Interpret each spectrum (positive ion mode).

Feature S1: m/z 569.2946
strong (>30%): 171.0764 [C7H11N2O3+] 229.1184 [C10H17N2O4+] 399.1875 [C17H27N4O7+]
medium (5-30%): 86.0606 [C4H8NO+] 127.0868 [C6H11N2O+] 132.0657 [C5H10NO3+] 143.0816 [C6H11N2O2+] 143.1180 [C7H15N2O+] 155.0815 [C7H11N2O2+] 189.0871 [C7H13N2O4+] 268.1293 [C12H18N3O4+] 286.1397 [C12H20N3O5+] 383.1926 [C17H27N4O6+] 569.2924 [C25H41N6O9+ (precursor)]
Identity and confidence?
C25H41N6O9+; most likely C25H40N6O9 as [M+H]+. No structure assigned. Confidence 0.91. Elutes at 22 s.
Ranked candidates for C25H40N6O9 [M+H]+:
  CC(C)CC(NC(=O)CN)C(=O)N1CC(O)CC1C(=O)NCC(=O)N1CCCC1C(=O)N1CC(O)CC1C(=O)O (in silico) (8%)
  CCC(C)C(NC(=O)CN)C(=O)N1CC(O)CC1C(=O)NCC(=O)N1CCCC1C(=O)N1CC(O)CC1C(=O)O (in silico) (3%)
  something else (89%)

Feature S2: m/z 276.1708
strong (>30%): 259.1441 [C15H19N2O2+ (NH3 lost)] 276.1706 [C15H22N3O2+ (precursor)]
medium (5-30%): 84.0814 [C5H10N+] 91.0547 [C7H7+] 112.0760 [C6H10NO+] 120.0810 [C8H10N+] 129.1024 [C6H13N2O+] 130.0652 [C9H8N+] 175.0866 [C10H11N2O+] 186.1278 [C13H16N+ (C2H6N2O2 lost)] 203.0816 [C11H11N2O2+ (C4H11N lost)] 231.1493 [C14H19N2O+ (CH3NO lost)]
weak (<5%): 86.0969
Best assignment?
Composition C15H22N3O2+; not identified further. Class: Carboxylic acids and derivatives. Confidence 1.00. Elutes at 22 s.
Ranked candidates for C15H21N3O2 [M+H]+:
  3-(4-aminobutyl)-6-benzylpiperazine-2,5-dione, NCCCCC1NC(=O)C(Cc2ccccc2)NC1=O (41%)
  something else (59%)

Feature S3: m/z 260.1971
strong (>30%): 84.0814 [C5H10N+] 129.1024 [C6H13N2O+] 147.1128 [C6H15N2O2+] 260.1968 [C12H26N3O3+ (precursor)]
medium (5-30%): 86.0970 [C5H12N+] 101.1077 [C5H13N2+] 130.0864 [C6H12NO2+] 243.1703 [C12H23N2O3+ (NH3 lost)]
weak (<5%): 197.1649 [C11H21N2O+ (CH5NO2 lost)] 242.1866 [C12H24N3O2+ (H2O lost)]
Best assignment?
[M+H]+ of H-Lys-Leu-OH (C12H25N3O3); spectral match. CC(C)CC(NC(=O)C(N)CCCCN)C(=O)O Could also be Lysyl-Isoleucine (CCC(C)C(NC(=O)C(N)CCCCN)C(=O)O). Class: Organic acids and derivatives / Carboxylic acids and derivatives. Elutes at 40 s.

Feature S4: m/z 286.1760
strong (>30%): 86.0970 [C5H12N+] 116.0709 [C5H10NO2+] 127.0867 [C6H11N2O+] 155.0815 [C7H11N2O2+] 173.0922 [C7H13N2O3+]
medium (5-30%): 171.1128 [C8H15N2O2+] 229.1547 [C11H21N2O3+ (C2H3NO lost)] 286.1757 [C13H24N3O4+ (precursor)]
weak (<5%): 110.0716 [C5H8N3+] 111.0750 143.1180 213.1217 241.1546 [C12H21N2O3+ (CH3NO lost)] 269.1496
Which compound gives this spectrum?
C13H24N3O4+; most likely C13H23N3O4 as [M+H]+. No structure assigned. Confidence 1.00. Elutes at 68 s.
Ranked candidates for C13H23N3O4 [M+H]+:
  CC(C)CC(N)C(=O)NCC(=O)N1CCCC1C(=O)O (21%)
  Gly-Leu-Pro, CC(C)CC(NC(=O)CN)C(=O)N1CCCC1C(=O)O (12%)
  Ile-Gly-Pro, CCC(C)C(N)C(=O)NCC(=O)N1CCCC1C(=O)O (5%)
  something else (62%)

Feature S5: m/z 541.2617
strong (>30%): 286.1397 [C12H20N3O5+] 383.1926 [C17H27N4O6+]
medium (5-30%): 86.0606 [C4H8NO+] 116.0709 [C5H10NO2+] 127.0868 [C6H11N2O+] 155.0815 [C7H11N2O2+] 171.0765 [C7H11N2O3+] 173.0922 [C7H13N2O3+] 211.1078 [C10H15N2O3+] 229.1184 [C10H17N2O4+] 256.1292 [C11H18N3O4+] 268.1292 [C12H18N3O4+] 426.1986 [C18H28N5O7+] 541.2630 [C23H37N6O9+ (precursor)]
What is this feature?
C23H37N6O9+; most likely C23H36N6O9 as [M+H]+. No structure assigned. Class: Polypeptides. Confidence 0.95. Elutes at 51 s.

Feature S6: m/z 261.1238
strong (>30%): 120.0811 [C8H10N+] 261.1237 [C14H17N2O3+ (precursor)]
medium (5-30%): 86.0606 [C4H8NO+] 86.0970 [C5H12N+] 114.0554 [C5H8NO2+] 136.0758 [C8H10NO+] 187.1231 [C12H15N2+ (C2H2O3 lost)] 188.1434 194.9408 215.1180 [C13H15N2O+ (CH2O2 lost)] 216.1384 233.1292 [C13H17N2O2+ (CO lost)] 233.1645
weak (<5%): 107.0496 [C7H7O+]
Identity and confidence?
C14H17N2O3+; most likely C14H16N2O3 as [M+H]+. No structure assigned. Class: Carboxylic acids and derivatives. Confidence 0.96. Elutes at 13 s.
Ranked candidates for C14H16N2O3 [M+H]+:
  cyclo(Phe-4-Hyp), O=C1C(Cc2ccccc2)N=C(O)C2CC(O)CN12 (26%)
  cyclo(-L-Phe-D-6-Hyp), O=C1C(Cc2ccccc2)N=C(O)C2(O)CCCN12 (10%)
  3S-hydroxylcyclo(S-Pro-S-Phe), O=C1NC(Cc2ccccc2)C(=O)N2C(O)CCC12 (4%)
  something else (60%)

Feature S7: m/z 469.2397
strong (>30%): 116.0709 [C5H10NO2+] 141.1022 [C7H13N2O+] 169.0971 [C8H13N2O2+] 173.0921 [C7H13N2O3+] 226.1186 [C10H16N3O3+] 269.1608 297.1556 [C13H21N4O4+] 341.1819 [C15H25N4O5+] 354.1772 [C15H24N5O5+]
medium (5-30%): 115.0869 [C5H11N2O+] 155.0815 [C7H11N2O2+] 326.1822 [C14H24N5O4+] 336.1664 [C15H22N5O4+] 469.2397 [C20H33N6O7+ (precursor)]
Best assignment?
C20H33N6O7+; most likely C20H32N6O7 as [M+H]+. No structure assigned. Class: Polypeptides. Confidence 0.99. Elutes at 57 s.
Ranked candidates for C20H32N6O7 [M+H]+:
  CC(N)C(=O)NCC(=O)N1CCCC1C(=O)NC(C)C(=O)NCC(=O)N1CCCC1C(=O)O (in silico) (21%)
  something else (79%)

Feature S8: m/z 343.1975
strong (>30%): 116.0708 [C5H10NO2+] 173.0921 [C7H13N2O3+]
medium (5-30%): 86.0970 [C5H12N+] 127.0867 [C6H11N2O+] 143.1179 [C7H15N2O+] 155.0815 [C7H11N2O2+] 171.1128 [C8H15N2O2+]
weak (<5%): 84.0814 169.1336 228.1342 240.1705 268.1653 282.1449 343.2020 [C15H27N4O5+ (precursor)]
Identity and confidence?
C15H27N4O5+; most likely C15H26N4O5 as [M+H]+. No structure assigned. Class: Polypeptides. Confidence 1.00. Elutes at 67 s.

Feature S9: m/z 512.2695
strong (>30%): 86.0606 [C4H8NO+] 127.0868 [C6H11N2O+] 155.0815 [C7H11N2O2+] 171.0765 [C7H11N2O3+] 229.1184 [C10H17N2O4+] 286.1398 [C12H20N3O5+] 512.2712 [C23H38N5O8+ (precursor)]
medium (5-30%): 86.0970 [C5H12N+] 132.0657 [C5H10NO3+] 143.0816 [C6H11N2O2+] 199.1442 [C10H19N2O2+] 227.1395 [C11H19N2O3+] 384.1957 399.1871 [C17H27N4O7+]
Best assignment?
C23H38N5O8+; most likely C23H37N5O8 as [M+H]+. No structure assigned. Confidence 0.98. Elutes at 61 s.

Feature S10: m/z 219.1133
strong (>30%): 120.0811 [C8H10N+ (C4H5NO2 lost)]
medium (5-30%): 146.0965 [C10H12N+ (C2H3NO2 lost)] 174.0914 [C11H12NO+ (CH3NO lost)] 191.1181 [C11H15N2O+ (CO lost)] 219.1128 [C12H15N2O2+ (precursor)]
weak (<5%): 128.0579 128.9509 129.9533 146.9613
What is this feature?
Composition C12H15N2O2+; not identified further. Class: Carboxylic acids and derivatives. Confidence 1.00. Elutes at 31 s.
Ranked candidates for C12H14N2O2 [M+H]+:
  Cyclo(L-Phe-Ala), CC1NC(=O)C(Cc2ccccc2)NC1=O (28%)
  something else (72%)

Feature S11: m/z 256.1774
strong (>30%): 197.1286 [C10H17N2O2+ (CH5N3 lost)] 256.1769 [C11H22N5O2+ (precursor)]
medium (5-30%): 169.1336 [C9H17N2O+ (C2H5N3O lost)] 239.1504 [C11H19N4O2+ (NH3 lost)]
weak (<5%): 84.0814 86.0970 98.0605 [C5H8NO+] 127.0868 152.1071 168.1496 196.1451 210.1683
What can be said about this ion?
C11H22N5O2+; most likely C11H21N5O2 as [M+H]+. No structure assigned. Class: Carboxylic acids and derivatives. Confidence 0.97. Elutes at 23 s.
Ranked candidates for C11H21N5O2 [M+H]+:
  CC(C)C1NC(=O)C(CCCNC(=N)N)NC1=O (in silico) (18%)
  something else (82%)

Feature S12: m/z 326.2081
strong (>30%): 152.1071 [C9H14NO+] 213.1235 [C10H17N2O3+] 326.2079 [C16H28N3O4+ (precursor)]
medium (5-30%): 84.0814 [C5H10N+] 86.0970 [C5H12N+] 96.0449 [C5H6NO+] 116.0709 [C5H10NO2+] 129.1024 [C6H13N2O+] 167.1179 [C9H15N2O+] 180.1020 [C10H14NO2+] 183.1493 [C10H19N2O+] 195.1129 [C10H15N2O2+] 211.1442 [C11H19N2O2+] 229.1548 [C11H21N2O3+ (C5H7NO lost)]
Best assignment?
Composition C16H28N3O4+; not identified further. Confidence 0.96. Elutes at 20 s.
Ranked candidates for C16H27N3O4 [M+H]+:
  Leu-Pro-Pro, CC(C)CC(N)C(=O)N1CCCC1C(=O)N1CCCC1C(=O)O (15%)
  Ile-Pro-Pro, CCC(C)C(N)C(=O)N1CCCC1C(=O)N1CCCC1C(=O)O (6%)
  Pro-Ile-Pro, CCC(C)C(NC(=O)C1CCCN1)C(=O)N1CCCC1C(=O)O (4%)
  something else (75%)

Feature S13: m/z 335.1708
strong (>30%): 152.1071 [C9H14NO+] 176.0820 [C9H10N3O+] 335.1713 [C16H23N4O4+ (precursor)]
medium (5-30%): 96.0450 [C5H6NO+] 110.0717 [C5H8N3+] 142.0864 [C7H12NO2+] 156.0769 [C6H10N3O2+] 176.1174 180.1019 [C10H14NO2+] 194.0927 [C9H12N3O2+] 204.0771 [C10H10N3O2+] 289.1664 [C15H21N4O2+ (CH2O2 lost)] 317.1613 [C16H21N4O3+ (H2O lost)]
weak (<5%): 86.0971 [C5H12N+]
Which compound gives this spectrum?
Composition C16H23N4O4+; not identified further. Class: Carboxylic acids and derivatives. Confidence 0.99. Elutes at 25 s.

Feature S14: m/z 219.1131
strong (>30%): 120.0811 [C8H10N+ (C4H5NO2 lost)]
medium (5-30%): 146.0967 [C10H12N+ (C2H3NO2 lost)] 174.0914 [C11H12NO+ (CH3NO lost)] 191.1181 [C11H15N2O+ (CO lost)] 219.1129 [C12H15N2O2+ (precursor)]
weak (<5%): 91.0549 128.0584
What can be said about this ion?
Composition C12H15N2O2+; not identified further. Class: Carboxylic acids and derivatives. Confidence 1.00. Elutes at 9 s.
Ranked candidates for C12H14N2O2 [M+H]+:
  Cyclo(L-Phe-Ala), CC1NC(=O)C(Cc2ccccc2)NC1=O (28%)
  something else (72%)

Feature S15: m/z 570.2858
strong (>30%): 229.1183 [C10H17N2O4+]
medium (5-30%): 84.0450 [C4H6NO+] 101.0714 [C4H9N2O+] 127.0868 [C6H11N2O+] 129.1024 [C6H13N2O+] 132.0656 [C5H10NO3+] 155.0815 [C7H11N2O2+] 157.0972 [C7H13N2O2+] 246.1084 [C9H16N3O5+] 266.1135 [C12H16N3O4+] 285.1557 286.1396 [C12H20N3O5+] 414.1981 [C17H28N5O7+] 570.2869 [C24H40N7O9+ (precursor)]
Identity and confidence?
C24H40N7O9+; most likely C24H39N7O9 as [M+H]+. No structure assigned. Class: Polypeptides. Confidence 0.99. Elutes at 55 s.

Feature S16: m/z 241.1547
strong (>30%): 100.0762 [C5H10NO+] 181.1339 [C10H17N2O+ (C2H4O2 lost)] 241.1547 [C12H21N2O3+ (precursor)]
medium (5-30%): 84.0450 [C4H6NO+] 84.0813 [C5H10N+] 86.0971 [C5H12N+] 98.0605 [C5H8NO+] 128.0709 [C6H10NO2+] 195.1129 [C10H15N2O2+ (C2H6O lost)] 195.1492 [C11H19N2O+ (CH2O2 lost)] 197.1288 [C10H17N2O2+ (C2H4O lost)] 209.1285 [C11H17N2O2+ (CH4O lost)] 213.1599 [C11H21N2O2+ (CO lost)] 223.1081
What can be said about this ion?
C12H21N2O3+; most likely C12H20N2O3 as [M+H]+. No structure assigned. Class: Carboxylic acids and derivatives. Confidence 0.83. Elutes at 18 s.
Ranked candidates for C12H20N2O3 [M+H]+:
  Gallaecimonamide B, COC12CCCN1C(=O)C(CC(C)C)NC2=O (21%)
  Methylcordysinin A, COC1CCC2C(=O)NC(CC(C)C)C(=O)N12 (13%)
  something else (66%)

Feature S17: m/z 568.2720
strong (>30%): 127.0868 [C6H11N2O+] 155.0816 [C7H11N2O2+] 189.0871 [C7H13N2O4+] 286.1398 [C12H20N3O5+] 383.1926 [C17H27N4O6+] 568.2736 [C24H38N7O9+ (precursor)]
medium (5-30%): 86.0606 [C4H8NO+] 116.0710 [C5H10NO2+] 171.0764 [C7H11N2O3+] 173.0922 [C7H13N2O3+] 266.1134 [C12H16N3O4+] 283.1400 380.1933 550.2630 [C24H36N7O8+ (H2O lost)]
What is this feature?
C24H38N7O9+; most likely C24H37N7O9 as [M+H]+. No structure assigned. Confidence 0.90. Elutes at 45 s.
Ranked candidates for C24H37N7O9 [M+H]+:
  CC(NC(=O)C1CCCN1C(=O)CN)C(=O)NCC(=O)N1CCCC1C(=O)N1CC(O)CC1C(=O)NCC(=O)O (19%)
  something else (81%)

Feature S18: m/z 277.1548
strong (>30%): 86.0971 [C5H12N+] 136.0758 [C8H10NO+] 277.1546 [C15H21N2O3+ (precursor)]
medium (5-30%): 84.0812 [C5H10N+] 91.0547 [C7H7+] 107.0496 [C7H7O+] 120.0811 171.1127 [C8H15N2O2+] 204.1380 [C13H18NO+ (C2H3NO2 lost)] 232.1328 [C14H18NO2+ (CH3NO lost)] 235.1698 249.1605 [C14H21N2O2+ (CO lost)]
weak (<5%): 114.0914 [C6H12NO+] 231.1140
Annotation?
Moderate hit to Cyclo(Tyr-Leu), c1cc(O)ccc1CC1NC(=O)C(CC(C)C)NC1=O; C15H20N2O3 as [M+H]+. The formula is firmer than the structure. Compound class: Carboxylic acids and derivatives. Elutes at 17 s.

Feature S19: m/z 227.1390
strong (>30%): 227.1391 [C11H19N2O3+ (precursor)]
medium (5-30%): 84.0814 [C5H10N+] 86.0970 [C5H12N+] 153.1387 [C9H17N2+ (C2H2O3 lost)] 181.1336 [C10H17N2O+ (CH2O2 lost)]
weak (<5%): 82.0657 [C5H8N+] 86.0606 [C4H8NO+] 110.0968 [C7H12N+] 114.0553 [C5H8NO2+] 114.0916 [C6H12NO+] 130.0864 [C6H12NO2+ (C5H7NO lost)] 154.1590 182.1540 210.1125 [C11H16NO3+ (NH3 lost)]
What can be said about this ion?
Composition C11H19N2O3+; not identified further. Class: Carboxylic acids and derivatives. Confidence 1.00. Elutes at 67 s.

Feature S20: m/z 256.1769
strong (>30%): 197.1286 [C10H17N2O2+ (CH5N3 lost)] 256.1768 [C11H22N5O2+ (precursor)]
medium (5-30%): 98.0605 [C5H8NO+] 169.1336 [C9H17N2O+ (C2H5N3O lost)] 239.1505 [C11H19N4O2+ (NH3 lost)]
weak (<5%): 127.0869 152.1071 168.1495 196.1447
What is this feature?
C11H22N5O2+; most likely C11H21N5O2 as [M+H]+. No structure assigned. Class: Carboxylic acids and derivatives. Confidence 0.96. Elutes at 53 s.
Ranked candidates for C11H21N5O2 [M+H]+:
  CC(C)C1NC(=O)C(CCCNC(=N)N)NC1=O (in silico) (18%)
  something else (82%)

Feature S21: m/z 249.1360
strong (>30%): 110.0717 [C5H8N3+] 249.1360 [C12H17N4O2+ (precursor)]
medium (5-30%): 84.0814 [C5H10N+] 129.0036 143.0191 147.0139 166.0614 [C7H8N3O2+ (C5H9N lost)] 176.1184 [C10H14N3+ (C2H3NO2 lost)] 189.0246 221.1398 232.1078 [C12H14N3O2+ (NH3 lost)]
weak (<5%): 83.0611 [C4H7N2+] 86.0970 [C5H12N+] 161.0297
Identity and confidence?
Best ion formula, uncertain: C12H17N4O2+. Confidence 0.83. Elutes at 37 s.

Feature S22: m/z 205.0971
strong (>30%): 146.0599 [C9H8NO+ (C2H5NO lost)] 188.0704 [C11H10NO2+ (NH3 lost)]
medium (5-30%): 118.0652 [C8H8N+ (C3H5NO2 lost)] 132.0807 [C9H10N+ (C2H3NO2 lost)] 144.0807 [C10H10N+ (CH3NO2 lost)] 159.0915 [C10H11N2+ (CH2O2 lost)]
weak (<5%): 120.0808 163.9400 170.0598 [C11H8NO+ (H2O + NH3 lost)] 205.0962 [C11H13N2O2+ (precursor)]
Identity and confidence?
[M+H]+, C11H12N2O2, NC(Cc1c[nH]c2ccccc12)C(=O)O, Tryptophan [level 2] Alternative with the same formula: O=C(O)CNCc1c[nH]c2ccccc12. Belongs to Organoheterocyclic compounds / Indoles and derivatives. Elutes at 21 s.

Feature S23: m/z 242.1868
strong (>30%): 225.1598 [C12H21N2O2+ (NH3 lost)] 242.1863 [C12H24N3O2+ (precursor)]
medium (5-30%): 84.0814 [C5H10N+] 86.0970 [C5H12N+] 112.0760 [C6H10NO+] 141.1023 [C7H13N2O+] 197.1650 [C11H21N2O+ (CH3NO lost)]
weak (<5%): 85.0403 [C3H5N2O+] 113.1077 [C6H13N2+] 129.1024 [C6H13N2O+] 152.1434 196.1334 197.1286 207.1130
Annotation?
C12H24N3O2+; most likely C12H23N3O2 as [M+H]+. No structure assigned. Confidence 0.74. Elutes at 27 s.
Ranked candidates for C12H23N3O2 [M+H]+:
  3-(4-aminobutyl)-6-(2-methylpropyl)piperazine-2,5-dione, CC(C)CC1NC(=O)C(CCCCN)NC1=O (23%)
  3-(4-aminobutyl)-6-[(2S)-butan-2-yl]piperazine-2,5-dione, CCC(C)C1NC(=O)C(CCCCN)NC1=O (in silico) (10%)
  something else (67%)

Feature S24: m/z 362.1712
strong (>30%): 345.1448 [C18H21N2O5+ (NH3 lost)]
medium (5-30%): 86.0606 [C4H8NO+] 86.0971 [C5H12N+] 116.0709 [C5H10NO2+] 120.0811 [C8H10N+] 124.0760 [C7H10NO+] 152.0708 [C8H10NO2+] 170.0814 [C8H12NO3+] 180.0656 [C9H10NO3+] 197.0924 [C9H13N2O3+] 198.0762 [C9H12NO4+] 203.1293 263.1397 [C14H19N2O3+ (C4H5NO2 lost)] 362.1712 [C18H24N3O5+ (precursor)]
Identity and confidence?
Composition C18H24N3O5+; not identified further. Class: Carboxylic acids and derivatives. Confidence 0.99. Elutes at 30 s.

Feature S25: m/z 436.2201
strong (>30%): 131.0607 [C8H7N2+] 260.1033 [C13H14N3O3+] 277.1299 [C13H17N4O3+] 436.2192 [C20H30N5O6+ (precursor)]
medium (5-30%): 86.0970 [C5H12N+] 148.0871 [C8H10N3+] 214.0976 [C12H12N3O+] 250.1190 [C12H16N3O3+] 288.0979 [C14H14N3O4+] 305.1258 [C14H17N4O4+] 307.1767 [C15H23N4O3+] 323.1350 [C14H19N4O5+] 390.2130 [C19H28N5O4+ (CH2O2 lost)] 418.2077 [C20H28N5O5+ (H2O lost)]
What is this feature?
C20H30N5O6+; most likely C20H29N5O6 as [M+H]+. No structure assigned. Class: Carboxylic acids and derivatives. Confidence 0.96. Elutes at 24 s.

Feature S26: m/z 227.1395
strong (>30%): 86.0969 [C5H12N+] 227.1392 [C11H19N2O3+ (precursor)]
medium (5-30%): 86.0606 [C4H8NO+] 114.0553 [C5H8NO2+] 114.0916 [C6H12NO+] 153.1386 [C9H17N2+ (C2H2O3 lost)] 154.1590 181.1335 [C10H17N2O+ (CH2O2 lost)] 182.1539 199.1805
weak (<5%): 154.1228 181.0977 199.1442 [C10H19N2O2+ (CO lost)] 209.1284
Which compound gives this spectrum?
C11H19N2O3+; most likely C11H18N2O3 as [M+H]+. No structure assigned. Class: Carboxylic acids and derivatives. Confidence 0.86. Elutes at 18 s.
Ranked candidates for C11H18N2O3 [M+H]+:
  cyclo(L-Leu-L-4-Hyp), CC(C)CC1NC(=O)C2CC(O)CN2C1=O (15%)
  CC(C)CC1NC(=O)C2C(O)CCN2C1=O (11%)
  CCC(C)C1NC(=O)C2CC(O)CN2C1=O (6%)
  CCC(C)C1NC(=O)C2C(O)CCN2C1=O (4%)
  CC(C)CC1N=C(O)C2CCC(O)N2C1=O (3%)
  something else (61%)

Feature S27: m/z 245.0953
strong (>30%): 125.0710 [C6H9N2O+] 181.0970 [C9H13N2O2+ (CH4OS lost)]
medium (5-30%): 86.0605 [C4H8NO+] 86.0969 [C5H12N+] 120.0809 [C8H10N+] 132.0655 [C5H10NO3+] 153.0658 [C7H9N2O2+ (C3H8OS lost)] 153.1021 [C8H13N2O+ (C2H4O2S lost)] 227.0846 [C10H15N2O2S+ (H2O lost)] 245.0951 [C10H17N2O3S+ (precursor)]
weak (<5%): 84.0813 [C5H10N+] 154.0736 217.1333
What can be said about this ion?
Composition C10H17N2O3S+; not identified further. Class: Carboxylic acids and derivatives. Confidence 1.00. Elutes at 59 s.

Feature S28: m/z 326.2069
strong (>30%): 211.1442 [C11H19N2O2+] 213.1235 [C10H17N2O3+]
medium (5-30%): 86.0970 [C5H12N+] 98.0605 [C5H8NO+] 116.0709 [C5H10NO2+] 183.1493 [C10H19N2O+] 326.2084 [C16H28N3O4+ (precursor)]
weak (<5%): 86.0607 110.0715 126.0554 241.0660
What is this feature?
C16H28N3O4+; most likely C16H27N3O4 as [M+H]+. No structure assigned. Class: Polypeptides. Confidence 0.97. Elutes at 47 s.
Ranked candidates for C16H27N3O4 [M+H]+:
  Ile-Pro-Pro, CCC(C)C(N)C(=O)N1CCCC1C(=O)N1CCCC1C(=O)O (47%)
  Leu-Pro-Pro, CC(C)CC(N)C(=O)N1CCCC1C(=O)N1CCCC1C(=O)O (32%)
  something else (21%)

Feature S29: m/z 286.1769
strong (>30%): 86.0970 [C5H12N+] 116.0709 [C5H10NO2+] 127.0868 [C6H11N2O+] 173.0923 [C7H13N2O3+]
medium (5-30%): 120.0810 [C8H10N+] 143.1181 [C7H15N2O+] 155.0813 [C7H11N2O2+] 156.0809 [C11H10N+] 183.1493 [C10H19N2O+] 211.1441 [C11H19N2O2+ (C2H5NO2 lost)] 229.1546 [C11H21N2O3+ (C2H3NO lost)] 245.1287 245.1856 286.1790 [C13H24N3O4+ (precursor)]
Identity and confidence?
C13H24N3O4+; most likely C13H23N3O4 as [M+H]+. No structure assigned. Confidence 0.97. Elutes at 23 s.
Ranked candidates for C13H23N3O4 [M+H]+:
  CC(C)CC(N)C(=O)NCC(=O)N1CCCC1C(=O)O (21%)
  Gly-Leu-Pro, CC(C)CC(NC(=O)CN)C(=O)N1CCCC1C(=O)O (12%)
  Ile-Gly-Pro, CCC(C)C(N)C(=O)NCC(=O)N1CCCC1C(=O)O (5%)
  something else (62%)

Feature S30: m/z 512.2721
strong (>30%): 127.0868 [C6H11N2O+] 155.0816 [C7H11N2O2+] 229.1184 [C10H17N2O4+] 512.2719 [C23H38N5O8+ (precursor)]
medium (5-30%): 86.0606 [C4H8NO+] 86.0970 [C5H12N+] 132.0657 [C5H10NO3+] 143.0816 [C6H11N2O2+] 171.0765 [C7H11N2O3+] 199.1443 [C10H19N2O2+] 227.1393 [C11H19N2O3+] 268.1293 [C12H18N3O4+] 286.1399 [C12H20N3O5+] 399.1872 [C17H27N4O7+]
Best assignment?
C23H38N5O8+; most likely C23H37N5O8 as [M+H]+. No structure assigned. Confidence 0.99. Elutes at 22 s.

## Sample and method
Sample origin: Alteromonas
Acquired on: Q Exactive
Run details: extract: PPL SPE, not acidified; medium: iron-supplemented medium; method: native ESI with post-column iron addition; genotype: wild type
Dataset: Altermonas Iron Limiting Media Metabolomic Profling
